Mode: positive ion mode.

spec = Spectrum(title="S1", pepmass=291.1339, charge="1+", mz_array=np.array([291.1345, 273.1229, 274.1071, 164.0705, 245.1286, 229.1337, 182.0812, 228.1021, 247.1430, 273.0882, 136.0754, 110.0601, 166.0869, 231.1138, 259.1073, 218.1040, 256.0971, 255.1123]), intensity_array=np.array([100, 18, 13, 5, 4, 4, 3, 3, 3, 3, 2, 2, 2, 2, 1, 1, 1, 1]), ion=["precursor", "C15H17N2O3+ (H2O lost)", "C15H16NO4+ (NH3 lost)", "C9H10NO2+", "C14H17N2O2+ (CH2O2 lost)", "C14H17N2O+ (CH2O3 lost)", "C9H12NO3+", "C14H14NO2+ (CH5NO2 lost)", "", "", "C8H10NO+", "C6H8NO+", "C9H12NO2+", "", "C14H15N2O3+ (CH4O lost)", "", "C15H14NO3+ (H2O + NH3 lost)", "C15H15N2O2+ (2 H2O lost)"])
Call: The ion is C15H19N2O4+. (p = 0.99). tR 178 s.

spec = Spectrum(title="S2", pepmass=249.1236, charge="1+", mz_array=np.array([231.1128, 249.1236, 147.0439, 203.1179, 216.0893, 188.0940, 86.0965, 189.1025, 103.1231]), intensity_array=np.array([100, 74, 16, 11, 7, 4, 3, 3, 2]), ion=["C13H15N2O2+ (H2O lost)", "precursor", "C9H7O2+", "C12H15N2O+ (CH2O2 lost)", "", "", "", "", ""])
Call: The ion is C13H17N2O3+. (p = 1.00). tR 179 s.

spec = Spectrum(title="S3", pepmass=333.1448, charge="1+", mz_array=np.array([333.1458, 301.1183, 315.1345, 273.1235, 229.1337, 289.1552, 273.0935, 154.0861, 271.1444, 315.0978, 255.1133, 287.1389, 241.0986, 318.1213, 227.1190, 242.1037, 287.1026, 271.1088]), intensity_array=np.array([100, 27, 18, 12, 9, 7, 5, 5, 5, 4, 4, 3, 2, 2, 2, 2, 2, 2]), ion=["precursor", "C16H17N2O4+ (CH4O lost)", "C17H19N2O4+ (H2O lost)", "C15H17N2O3+ (C2H4O2 lost)", "C14H17N2O+", "C16H21N2O3+ (CO2 lost)", "", "C8H12NO2+", "C16H19N2O2+ (CH2O3 lost)", "", "C15H15N2O2+ (C2H6O3 lost)", "C16H19N2O3+ (CH2O2 lost)", "", "", "", "", "C15H15N2O4+ (C2H6O lost)", ""])
Call: Ion C17H21N2O5+, likely [M+H]+ of C17H20N2O5; structure open. (p = 0.89). tR 180 s.

spec = Spectrum(title="S4", pepmass=291.1340, charge="1+", mz_array=np.array([291.1342, 273.1233, 274.1072, 164.0705, 182.0811, 245.1290, 228.1021, 136.0758, 273.0887, 229.1336, 231.1127, 110.0600, 247.1441, 259.1078, 255.1139, 256.0966, 213.1027, 227.1189]), intensity_array=np.array([100, 23, 15, 6, 4, 4, 3, 3, 3, 3, 3, 3, 2, 2, 1, 1, 1, 1]), ion=["precursor", "C15H17N2O3+ (H2O lost)", "C15H16NO4+ (NH3 lost)", "C9H10NO2+", "C9H12NO3+", "C14H17N2O2+ (CH2O2 lost)", "C14H14NO2+ (CH5NO2 lost)", "C8H10NO+", "", "C14H17N2O+ (CH2O3 lost)", "C13H15N2O2+ (C2H4O2 lost)", "C6H8NO+", "C14H19N2O2+ (CO2 lost)", "C14H15N2O3+ (CH4O lost)", "", "C15H14NO3+ (H2O + NH3 lost)", "C13H13N2O+ (C2H6O3 lost)", ""])
Call: The ion is C15H19N2O4+. (p = 0.99). tR 184 s.

spec = Spectrum(title="S5", pepmass=333.1447, charge="1+", mz_array=np.array([333.1457, 301.1182, 315.1342, 229.1337, 273.1234, 289.1544, 275.1102, 271.1441, 315.0977, 318.1210, 241.0977, 287.1381, 242.1044, 216.1256, 255.1122, 192.1015, 297.1224, 260.1148]), intensity_array=np.array([100, 41, 18, 15, 13, 12, 9, 6, 6, 4, 4, 3, 3, 3, 2, 2, 2, 2]), ion=["precursor", "C16H17N2O4+ (CH4O lost)", "C17H19N2O4+ (H2O lost)", "C14H17N2O+", "C15H17N2O3+ (C2H4O2 lost)", "C16H21N2O3+ (CO2 lost)", "", "C16H19N2O2+ (CH2O3 lost)", "", "", "C14H13N2O2+ (C3H8O3 lost)", "C16H19N2O3+ (CH2O2 lost)", "", "", "C15H15N2O2+ (C2H6O3 lost)", "C11H14NO2+", "C17H17N2O3+ (2 H2O lost)", ""])
Call: The ion is C17H21N2O5+. (p = 0.98). tR 187 s.

spec = Spectrum(title="S6", pepmass=230.1865, charge="1+", mz_array=np.array([159.1492, 114.0549, 143.0815, 142.1226, 230.1868, 88.1121, 201.1596, 212.1765, 141.1384, 89.0709, 126.0549, 213.1598, 198.0760, 183.1493, 130.1227]), intensity_array=np.array([100, 93, 92, 63, 53, 35, 12, 7, 6, 6, 4, 4, 4, 4, 3]), ion=["C8H19N2O+ (C3H5NO lost)", "C5H8NO2+", "C6H11N2O2+ (C5H13N lost)", "C8H16NO+ (C3H8N2O lost)", "precursor", "C5H14N+", "C10H21N2O2+ (CH3N lost)", "C11H22N3O+ (H2O lost)", "C8H17N2+ (C3H7NO2 lost)", "C3H9N2O+", "C6H8NO2+", "C11H21N2O2+ (NH3 lost)", "", "", ""])
Call: Ion C11H24N3O2+, likely [M+H]+ of C11H23N3O2; structure open. Likely class: Carboxylic acids and derivatives. (p = 0.99). tR 188 s.

spec = Spectrum(title="S7", pepmass=218.1389, charge="1+", mz_array=np.array([183.1015, 99.0440, 165.0909, 155.1066, 137.0960, 127.0752, 123.0803, 141.0909, 125.0597, 190.0496, 119.0855, 95.0855, 147.0802, 93.0699, 120.0807, 81.0700]), intensity_array=np.array([100, 29, 27, 13, 9, 7, 7, 6, 4, 3, 3, 3, 3, 2, 2, 2]), ion=["C10H15O3+ (H2O + NH3 lost)", "C5H7O2+", "C10H13O2+ (2 H2O + NH3 lost)", "C9H15O2+ (CH5NO2 lost)", "C9H13O+ (CH7NO3 lost)", "C7H11O2+ (C3H9NO2 lost)", "C8H11O+ (C2H9NO3 lost)", "C8H13O2+ (C2H7NO2 lost)", "C7H9O2+ (C3H11NO2 lost)", "", "", "", "", "", "", ""])
Call: Ion C10H20NO4+, likely [M+NH4]+ of C10H16O4; structure open. (p = 0.99). tR 188 s.
Ranked candidates for C10H16O4 [M+NH4]+: 6,9-dioxo-decanoic acid, CC(=O)CCC(=O)CCCCC(=O)O (0.22) | not listed (0.78)

spec = Spectrum(title="S8", pepmass=183.1016, charge="1+", mz_array=np.array([125.0596, 165.0909, 99.0440, 137.0960, 123.0804, 183.1008, 97.0648, 93.0699, 95.0855, 155.1066, 147.0804, 124.0757, 119.0855, 165.0546, 109.1012, 81.0700, 127.0752, 141.0909]), intensity_array=np.array([100, 82, 70, 62, 58, 48, 45, 38, 33, 27, 24, 22, 21, 18, 17, 15, 15, 11]), ion=["C7H9O2+ (C3H6O lost)", "C10H13O2+ (H2O lost)", "C5H7O2+ (C5H8O lost)", "C9H13O+ (CH2O2 lost)", "C8H11O+ (C2H4O2 lost)", "precursor", "C6H9O+ (C4H6O2 lost)", "C7H9+ (C3H6O3 lost)", "C7H11+ (C3H4O3 lost)", "C9H15O2+ (CO lost)", "C10H11O+ (2 H2O lost)", "", "C9H11+ (CH2O2 + H2O lost)", "", "C8H13+ (C2H2O3 lost)", "C6H9+", "C7H11O2+ (C3H4O lost)", "C8H13O2+ (C2H2O lost)"])
Call: The ion is C10H15O3+. (p = 1.00). tR 188 s.

spec = Spectrum(title="S9", pepmass=263.1393, charge="1+", mz_array=np.array([263.1397, 245.1286, 245.0917, 217.1345, 87.0442, 231.0765, 203.1184, 219.1487, 217.0999, 246.1092, 202.1093, 227.1188, 235.1086, 231.1125, 203.0824, 213.0653, 201.1020, 219.1134]), intensity_array=np.array([100, 35, 7, 5, 4, 4, 4, 3, 3, 2, 2, 2, 2, 2, 2, 1, 1, 1]), ion=["precursor", "C14H17N2O2+ (H2O lost)", "", "C13H17N2O+ (CH2O2 lost)", "C4H7O2+", "", "C12H15N2O+ (C2H4O2 lost)", "C13H19N2O+ (CO2 lost)", "", "", "", "C14H15N2O+ (2 H2O lost)", "C12H15N2O3+ (C2H4 lost)", "C13H15N2O2+ (CH4O lost)", "C11H11N2O2+ (C3H8O lost)", "", "C12H13N2O+ (C2H6O2 lost)", "C12H15N2O2+ (C2H4O lost)"])
Call: The ion is C14H19N2O3+. (p = 0.99). tR 189 s.

spec = Spectrum(title="S10", pepmass=291.1341, charge="1+", mz_array=np.array([291.1340, 273.1232, 274.1074, 164.0705, 231.1130, 182.0811, 228.1020, 136.0755, 245.1289, 247.1435, 110.0600, 229.1337, 273.0889, 218.1044, 256.0969, 274.1424, 214.0866, 255.1126]), intensity_array=np.array([100, 19, 18, 7, 5, 5, 5, 4, 3, 3, 3, 2, 2, 2, 2, 1, 1, 1]), ion=["precursor", "C15H17N2O3+ (H2O lost)", "C15H16NO4+ (NH3 lost)", "C9H10NO2+", "C13H15N2O2+ (C2H4O2 lost)", "C9H12NO3+", "C14H14NO2+ (CH5NO2 lost)", "C8H10NO+", "C14H17N2O2+ (CH2O2 lost)", "C14H19N2O2+ (CO2 lost)", "C6H8NO+", "C14H17N2O+ (CH2O3 lost)", "", "", "C15H14NO3+ (H2O + NH3 lost)", "", "C13H12NO2+ (C2H7NO2 lost)", "C15H15N2O2+ (2 H2O lost)"])
Call: The ion is C15H19N2O4+. (p = 0.99). tR 190 s.

spec = Spectrum(title="S11", pepmass=305.1499, charge="1+", mz_array=np.array([305.1512, 287.1394, 287.1028, 273.1237, 259.1443, 261.1616, 262.1184, 245.1295, 259.1081, 261.1231, 243.1140, 242.1170, 243.1497, 269.0927, 263.1143, 225.1029, 217.1005, 231.1164]), intensity_array=np.array([100, 18, 12, 5, 4, 4, 4, 4, 3, 3, 3, 2, 2, 2, 2, 2, 1, 1]), ion=["precursor", "C16H19N2O3+ (H2O lost)", "", "C15H17N2O3+ (CH4O lost)", "C15H19N2O2+ (CH2O2 lost)", "", "", "", "C14H15N2O3+ (C2H6O lost)", "C14H17N2O3+ (C2H4O lost)", "", "C15H16NO2+ (CH5NO2 lost)", "C15H19N2O+ (CH2O3 lost)", "", "", "C14H13N2O+ (C2H8O3 lost)", "", ""])
Call: The ion is C16H21N2O4+. (p = 0.97). tR 193 s.

spec = Spectrum(title="S12", pepmass=313.1758, charge="1+", mz_array=np.array([313.1751, 295.1655, 130.1590, 161.1074, 137.1072, 149.1073, 84.0809, 179.1181, 267.1348, 271.1652, 253.1543, 191.1181, 204.1020, 173.1078, 99.0440, 277.1543, 249.1255, 295.1105]), intensity_array=np.array([100, 33, 33, 31, 23, 17, 16, 14, 13, 12, 9, 8, 7, 6, 6, 6, 6, 5]), ion=["precursor", "C15H23N2O4+ (H2O lost)", "C8H20N+", "C10H13N2+", "C8H13N2+", "C9H13N2+", "C5H10N+", "C10H15N2O+", "C13H19N2O4+ (C2H6O lost)", "C13H23N2O4+ (C2H2O lost)", "C13H21N2O3+ (C2H4O2 lost)", "C11H15N2O+", "C12H14NO2+", "", "C5H7O2+", "C15H21N2O3+ (2 H2O lost)", "", ""])
Call: Ion C15H25N2O5+, likely [M+H]+ of C15H24N2O5; structure open. Likely class: Benzene and substituted derivatives. (p = 0.98). tR 193 s.
Ranked candidates for C15H24N2O5 [M+H]+: CC(=O)Nc1cc(C)c(C)cc1NCC(O)C(O)C(O)CO (in silico) (0.12) | not listed (0.88)

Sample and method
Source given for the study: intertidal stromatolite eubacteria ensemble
MS platform: Q Exactive
Study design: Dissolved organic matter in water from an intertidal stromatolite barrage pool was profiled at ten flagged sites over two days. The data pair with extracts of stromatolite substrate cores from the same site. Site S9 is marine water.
Sample: extract: methanol (100%); setting: stromatolite barrage pool; method: C18 reverse phase, positive ESI, Q Exactive; material: pool water (dissolved organic matter); site: S10
Title: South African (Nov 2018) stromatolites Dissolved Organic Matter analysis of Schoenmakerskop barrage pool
